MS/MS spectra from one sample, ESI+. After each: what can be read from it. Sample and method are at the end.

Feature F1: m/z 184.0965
strong (>30%): 125.0594 [C7H9O2+ (loss of C2H5NO)] 139.0751 [C8H11O2+ (loss of CH3NO)] 184.0963 [precursor]
medium (5-30%): 141.0543 [C7H9O3+ (loss of C2H5N)] 157.0856 [C8H13O3+ (loss of HCN)] 166.0855 [C9H12NO2+ (loss of H2O)] 167.0699 [C9H11O3+ (loss of NH3)]
weak (<5%): 72.0806 [C4H10N+ (loss of C5H4O3)] 97.0646 [C6H9O+ (loss of C3H5NO2)] 111.0802 [C7H11O+ (loss of C2H3NO2)] 121.0645 [C8H9O+ (loss of CH5NO2)] 123.0437 [C7H7O2+ (loss of C2H7NO)] 124.0755 [C7H10NO+ (loss of C2H4O2)] 140.0784 142.0492 [C6H8NO3+ (loss of C3H6)] 142.0581 142.0859 [C7H12NO2+ (loss of C2H2O)] 165.0906
Which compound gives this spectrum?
Likely formula C9H13NO3 ([M+H]+, ion C9H14NO3+). (p = 0.91). RT = 303 s.
Chance of each structure for C9H13NO3 [M+H]+: 3-Aipta, CC(=O)C1=C(O)C(C(C)C)NC1=O: 0.15; not listed: 0.85

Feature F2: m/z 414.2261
strong (>30%): 105.0696 [C8H9+] 121.0645 [C8H9O+] 161.1320 [C12H17+] 162.0545 [C9H8NO2+] 164.0701 [C9H10NO2+] 190.0858 [C11H12NO2+] 208.0963 [C11H14NO3+] 282.1844 [C19H24NO+ (loss of C5H8O4)] 296.2000 [C20H26NO+ (loss of C4H6O4)] 324.1947 [C21H26NO2+ (loss of C3H6O3)] 352.1894 [C22H26NO3+ (loss of C2H6O2)] 414.2265 [precursor]
medium (5-30%): 136.0754 [C8H10NO+] 148.0752 [C9H10NO+] 188.0549 [C7H10NO5+] 283.1894 325.2001 396.2159 [C24H30NO4+ (loss of H2O)]
Identity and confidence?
Composition C24H32NO5+; not identified further. (p = 0.99). RT = 312 s

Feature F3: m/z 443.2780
strong (>30%): 407.2561 [C27H35O3+ (loss of 2 H2O)] 425.2667 [C27H37O4+ (loss of H2O)] 443.2768 [precursor]
medium (5-30%): 85.0646 [C5H9O+] 95.0488 [C6H7O+] 95.0853 [C7H11+] 113.0594 [C6H9O2+] 121.0645 [C8H9O+] 123.0800 [C8H11O+] 137.0957 [C9H13O+] 165.0905 [C10H13O2+] 179.1062 [C11H15O2+] 227.1424 [C16H19O+] 283.1684 [C19H23O2+ (loss of C8H16O3)] 311.1996 [C21H27O2+ (loss of C6H12O3)] 389.2456 [C27H33O2+ (loss of 3 H2O)] 408.2595 426.2702
Identity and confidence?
Composition C27H39O5+; not identified further. (p = 1.00). RT = 310 s

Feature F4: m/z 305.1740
strong (>30%): 165.0542 [C9H9O3+ (loss of C9H16O)] 287.1633 [C18H23O3+ (loss of H2O)]
medium (5-30%): 113.0594 [C6H9O2+ (loss of C12H16O2)] 133.1008 [C10H13+ (loss of C8H12O4)] 139.0386 [C7H7O3+ (loss of C11H18O)] 205.0854 [C12H13O3+ (loss of C6H12O)] 231.1010 [C14H15O3+ (loss of C4H10O)] 232.1085 288.1667
weak (<5%): 81.0697 93.0696 135.1165 191.0698 193.0856 209.1318 [C16H17+ (loss of C2H8O4)] 219.1007 233.1160 255.1372
Which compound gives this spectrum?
Composition C18H25O4+; not identified further. (p = 1.00). RT = 319 s

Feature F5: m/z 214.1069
strong (>30%): 172.0964 [C8H14NO3+ (loss of C2H2O)]
medium (5-30%): 57.0701 [C4H9+ (loss of C6H7NO4)] 85.0646 [C5H9O+ (loss of C5H7NO3)] 86.0962 [C5H12N+ (loss of C5H4O4)] 196.0965 [C10H14NO3+ (loss of H2O)] 214.1071 [precursor]
weak (<5%): 69.0698 81.0697 95.0853 102.0184 112.0755 128.0340 129.0908 139.0723 140.0339 [C6H6NO3+ (loss of C4H10O)] 144.1015 154.0858 173.0999
Best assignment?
Composition C10H16NO4+; not identified further. (p = 1.00). RT = 303 s

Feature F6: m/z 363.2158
strong (>30%): 123.0437 [C7H7O2+] 187.1478 [C14H19+ (loss of C7H12O5)] 321.0155 327.1939 [C21H27O3+ (loss of 2 H2O)] 345.2047 [C21H29O4+ (loss of H2O)] 363.2147 [precursor]
medium (5-30%): 81.0697 [C6H9+] 93.0697 [C7H9+] 95.0489 [C6H7O+] 95.0853 [C7H11+] 107.0853 [C8H11+] 109.1009 [C8H13+] 119.0853 [C9H11+] 121.1009 141.0541 [C7H9O3+] 145.1008 [C11H13+] 201.1633 [C15H21+ (loss of C6H10O5)] 330.2054
Annotation?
Composition C21H31O5+; not identified further. (p = 1.00). RT = 316 s

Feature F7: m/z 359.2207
strong (>30%): 135.0438 [C8H7O2+] 272.0799 341.2100 [C22H29O3+ (loss of H2O)]
medium (5-30%): 69.0698 [C5H9+] 81.0697 [C6H9+] 95.0853 [C7H11+] 97.0646 [C6H9O+] 107.0489 [C7H7O+] 107.0853 [C8H11+] 109.1010 [C8H13+] 135.1165 [C10H15+] 151.0386 [C8H7O3+] 175.1115 [C12H15O+ (loss of C10H16O3)] 203.1063 [C13H15O2+ (loss of C9H16O2)] 225.1269 [C16H17O+ (loss of C6H14O3)] 323.1993 [C22H27O2+ (loss of 2 H2O)] 342.2131 359.2206 [precursor]
Identity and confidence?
Likely formula C22H30O4 ([M+H]+, ion C22H31O4+). (p = 0.91). RT = 315 s

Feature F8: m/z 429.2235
strong (>30%): 289.1766 [C16H26NaO3+ (loss of C7H8O3)] 429.2231 [precursor]
medium (5-30%): 271.1666 [C16H24NaO2+ (loss of C7H10O4)] 290.1802 411.2878 412.2868
weak (<5%): 81.0697 [C6H9+] 85.0646 [C5H9O+] 95.0853 [C7H11+] 109.1010 [C8H13+] 161.1320 [C12H17+] 163.0361 [C7H8NaO3+] 214.1069 229.1563 [C14H22NaO+] 231.1740 [C16H23O+ (loss of C7H11NaO5)] 269.1895 [C19H25O+ (loss of C4H9NaO5)] 288.1640 412.2111
What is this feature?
Likely formula C23H34O6 ([M+Na]+, ion C23H34NaO6+). (p = 0.92). RT = 309 s

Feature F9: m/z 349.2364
strong (>30%): 95.0489 [C6H7O+] 95.0853 [C7H11+] 109.1009 [C8H13+] 121.1009 123.0437 [C7H7O2+] 141.0543 [C7H9O3+] 191.1791 [C14H23+ (loss of C7H10O4)] 313.2152 [C21H29O2+ (loss of 2 H2O)] 331.2254 [C21H31O3+ (loss of H2O)]
medium (5-30%): 69.0698 [C5H9+] 81.0697 [C6H9+] 107.0853 [C8H11+] 135.1165 [C10H15+] 189.1634 [C14H21+ (loss of C7H12O4)] 221.1163 [C13H17O3+ (loss of C8H16O)] 231.1375 [C15H19O2+ (loss of C6H14O2)] 249.1476 [C15H21O3+ (loss of C6H12O)] 295.2047 [C21H27O+ (loss of 3 H2O)]
What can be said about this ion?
Composition C21H33O4+; not identified further. Likely class: Prenol lipids. (p = 1.00). RT = 317 s

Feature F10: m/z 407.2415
strong (>30%): 109.1010 [C8H13+] 120.0652 189.1633 [C14H21+] 289.1791 [C18H25O3+ (loss of C5H10O3)] 329.2101 [C21H29O3+ (loss of C2H6O3)] 407.2407 [precursor]
medium (5-30%): 74.0599 102.0548 119.0853 [C9H11+] 123.0437 [C7H7O2+] 141.0543 [C7H9O3+] 147.1165 [C11H15+] 187.1478 [C14H19+] 243.1374 [C16H19O2+ (loss of C7H16O4)] 261.1477 [C16H21O3+ (loss of C7H14O3)] 311.1996 [C21H27O2+ (loss of C2H8O4)] 330.2135 347.2205 [C21H31O4+ (loss of C2H4O2)]
Annotation?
Likely formula C23H34O6 ([M+H]+, ion C23H35O6+). (p = 0.97). RT = 305 s

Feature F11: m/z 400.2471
strong (>30%): 145.1008 [C11H13+] 196.0964 [C10H14NO3+] 201.1632 [C15H21+ (loss of C9H13NO4)]
medium (5-30%): 81.0696 [C6H9+] 84.0441 [C4H6NO+] 95.0852 [C7H11+] 105.0696 [C8H9+] 107.0853 [C8H11+] 109.1010 [C8H13+] 159.1164 [C12H15+] 178.0856 [C10H12NO2+] 193.0467 229.1417 245.1507 294.2054 297.1588 382.2368 [C24H32NO3+ (loss of H2O)] 400.2470 [precursor]
Best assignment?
Formula C24H33NO4, ion [M+H]+. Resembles Altersetin (CC=CC=CC1C=CC2CC(C)CCC2C1(C)C(O)=C1C(=O)C(C(C)O)N=C1O) but not peak for peak; possibly an isomer. The isomer CC=CC=CC1C=CC2CC(C)CCC2C1(C)C(=O)c1c(O)[nH]c(C(C)O)c1O fits about as well. (Pyrrolines). RT = 311 s

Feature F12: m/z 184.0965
strong (>30%): 139.0751 [C8H11O2+ (loss of CH3NO)] 184.0963 [precursor]
medium (5-30%): 125.0594 [C7H9O2+ (loss of C2H5NO)] 141.0542 [C7H9O3+ (loss of C2H5N)] 157.0855 [C8H13O3+ (loss of HCN)] 166.0857 [C9H12NO2+ (loss of H2O)] 167.0699 [C9H11O3+ (loss of NH3)]
weak (<5%): 72.0807 [C4H10N+ (loss of C5H4O3)] 83.0489 [C5H7O+ (loss of C4H7NO2)] 97.0646 [C6H9O+ (loss of C3H5NO2)] 111.0802 [C7H11O+ (loss of C2H3NO2)] 121.0645 [C8H9O+ (loss of CH5NO2)] 123.0438 [C7H7O2+ (loss of C2H7NO)] 124.0754 [C7H10NO+ (loss of C2H4O2)] 140.0784 142.0494 [C6H8NO3+ (loss of C3H6)] 142.0859 [C7H12NO2+ (loss of C2H2O)] 165.0906
What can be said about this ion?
Likely formula C9H13NO3 ([M+H]+, ion C9H14NO3+). (p = 0.92). RT = 313 s.
Chance of each structure for C9H13NO3 [M+H]+: 3-Aipta, CC(=O)C1=C(O)C(C(C)C)NC1=O: 0.15; not listed: 0.85

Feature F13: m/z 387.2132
strong (>30%): 387.2129 [precursor]
medium (5-30%): 247.1662 [C14H24NaO2+ (loss of C7H8O3)]
weak (<5%): 107.0852 [C8H11+] 145.1009 [C11H13+] 163.0362 [C7H8NaO3+] 173.1322 [C13H17+] 181.0466 [C7H10NaO4+] 187.1478 [C14H19+] 248.1695 327.1944 [C21H27O3+ (loss of H5NaO2)] 342.2054 346.0185 369.2029 [C21H30NaO4+ (loss of H2O)] 370.2045
Identity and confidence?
Likely formula C21H32O5 ([M+Na]+, ion C21H32NaO5+). (p = 0.91). RT = 311 s

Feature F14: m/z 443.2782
strong (>30%): 407.2567 [C27H35O3+ (loss of 2 H2O)] 425.2669 [C27H37O4+ (loss of H2O)] 443.2771 [precursor]
medium (5-30%): 85.0660 109.0661 113.0610 121.0661 123.0817 145.1009 [C11H13+] 173.0956 [C12H13O+] 217.1582 [C15H21O+] 265.1591 283.1687 [C19H23O2+ (loss of C8H16O3)] 311.1996 [C21H27O2+ (loss of C6H12O3)] 367.2257 [C24H31O3+ (loss of C3H8O2)] 389.2462 [C27H33O2+ (loss of 3 H2O)] 408.2604 426.2703
Best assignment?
Composition C27H39O5+; not identified further. (p = 1.00). RT = 296 s

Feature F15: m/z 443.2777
strong (>30%): 407.2566 [C27H35O3+ (loss of 2 H2O)] 425.2668 [C27H37O4+ (loss of H2O)] 443.2787 [precursor]
medium (5-30%): 85.0663 97.0665 109.0665 121.0666 123.0823 173.0957 [C12H13O+] 217.1582 [C15H21O+] 245.1530 [C16H21O2+ (loss of C11H18O3)] 267.1737 [C19H23O+ (loss of C8H16O4)] 283.1691 [C19H23O2+ (loss of C8H16O3)] 311.1996 [C21H27O2+ (loss of C6H12O3)] 367.2255 [C24H31O3+ (loss of C3H8O2)] 389.2460 [C27H33O2+ (loss of 3 H2O)] 408.2601 426.2701
Which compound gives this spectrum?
Composition C27H39O5+; not identified further. (p = 1.00). RT = 321 s

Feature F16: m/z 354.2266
strong (>30%): 156.1015 [C8H14NO2+ (loss of C11H18O3)] 250.1795 [C15H24NO2+ (loss of C4H8O3)] 294.2054 [C17H28NO3+ (loss of C2H4O2)]
medium (5-30%): 81.0697 [C6H9+] 86.0962 [C5H12N+] 95.0853 [C7H11+] 121.1009 168.1014 [C9H14NO2+ (loss of C10H18O3)] 182.1170 [C10H16NO2+ (loss of C9H16O3)] 266.2108 [C16H28NO2+ (loss of C3H4O3)] 276.1949 [C17H26NO2+ (loss of C2H6O3)] 295.2075
weak (<5%): 57.0700 93.0696 [C7H9+] 109.1009 [C8H13+] 139.1114 252.0023 326.0757
Annotation?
Likely formula C19H31NO5 ([M+H]+, ion C19H32NO5+). (p = 0.94). RT = 310 s

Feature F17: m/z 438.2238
strong (>30%): 438.2238 [precursor]
medium (5-30%): 394.1978 [C22H29NNaO4+ (loss of C2H4O)]
weak (<5%): 210.0368 [C7H9NNaO5+] 269.1869 395.2012
Which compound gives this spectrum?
Likely formula C24H33NO5 ([M+Na]+, ion C24H33NNaO5+). (p = 0.96). RT = 304 s

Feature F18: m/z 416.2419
strong (>30%): 84.0442 [C4H6NO+] 102.0547 [C4H8NO2+] 152.0339 [C7H6NO3+] 166.0858 [C9H12NO2+] 173.1321 [C13H17+] 188.0549 [C7H10NO5+] 210.1120 [C11H16NO3+] 229.1945 [C17H25+ (loss of C7H9NO5)] 370.2367 [C23H32NO3+ (loss of CH2O2)] 380.2203 [C24H30NO3+ (loss of 2 H2O)] 398.2314 [C24H32NO4+ (loss of H2O)] 416.2425 [precursor]
medium (5-30%): 105.0697 [C8H9+] 159.1164 [C12H15+] 170.0444 [C7H8NO4+] 201.1633 [C15H21+] 213.1633 [C16H21+] 227.1789 [C17H23+ (loss of C7H11NO5)]
What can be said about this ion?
Likely formula C24H33NO5 ([M+H]+, ion C24H34NO5+). (p = 0.99). RT = 301 s

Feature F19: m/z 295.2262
strong (>30%): 67.0542 [C5H7+] 71.0854 [C5H11+] 81.0697 [C6H9+] 83.0853 [C6H11+] 93.0697 [C7H9+] 95.0853 [C7H11+] 99.0802 [C6H11O+ (loss of C12H20O2)] 107.0853 [C8H11+ (loss of C10H20O3)] 109.1010 [C8H13+ (loss of C10H18O3)] 121.1009 277.2156 [C18H29O2+ (loss of H2O)] 295.2278 [precursor]
medium (5-30%): 79.0541 [C6H7+] 119.0853 [C9H11+ (loss of C9H20O3)] 125.0959 [C8H13O+ (loss of C10H18O2)] 135.1165 [C10H15+ (loss of C8H16O3)] 147.1166 [C11H15+ (loss of C7H16O3)] 161.1321 [C12H17+ (loss of C6H14O3)]
Annotation?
Level 3: C18H30O3 | [M+H]+ | FA 18:3;O or isomer. Belongs to fatty acid. RT = 306 s

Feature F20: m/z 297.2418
strong (>30%): 67.0542 [C5H7+] 81.0697 [C6H9+] 95.0853 [C7H11+] 109.1010 [C8H13+ (loss of C10H20O3)] 113.0958 [C7H13O+ (loss of C11H20O2)] 135.0438
medium (5-30%): 69.0698 [C5H9+] 71.0854 [C5H11+] 83.0853 [C6H11+] 93.0697 [C7H9+] 107.0853 [C8H11+ (loss of C10H22O3)] 121.1009 123.1165 [C9H15+ (loss of C9H18O3)] 135.1165 [C10H15+ (loss of C8H18O3)] 147.1165 [C11H15+ (loss of C7H18O3)] 269.1895 279.1741 279.2310 [C18H31O2+ (loss of H2O)]
Best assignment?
Composition C18H33O3+; not identified further. (p = 1.00). RT = 318 s

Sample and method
Source: Alternaria
MS platform: Q Exactive
Time: 3 weeks
Material: fungal culture extract
Method: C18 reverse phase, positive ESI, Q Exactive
Extract: ethyl acetate
Study: Chemical and Genetic Fungal Diversity
Accession: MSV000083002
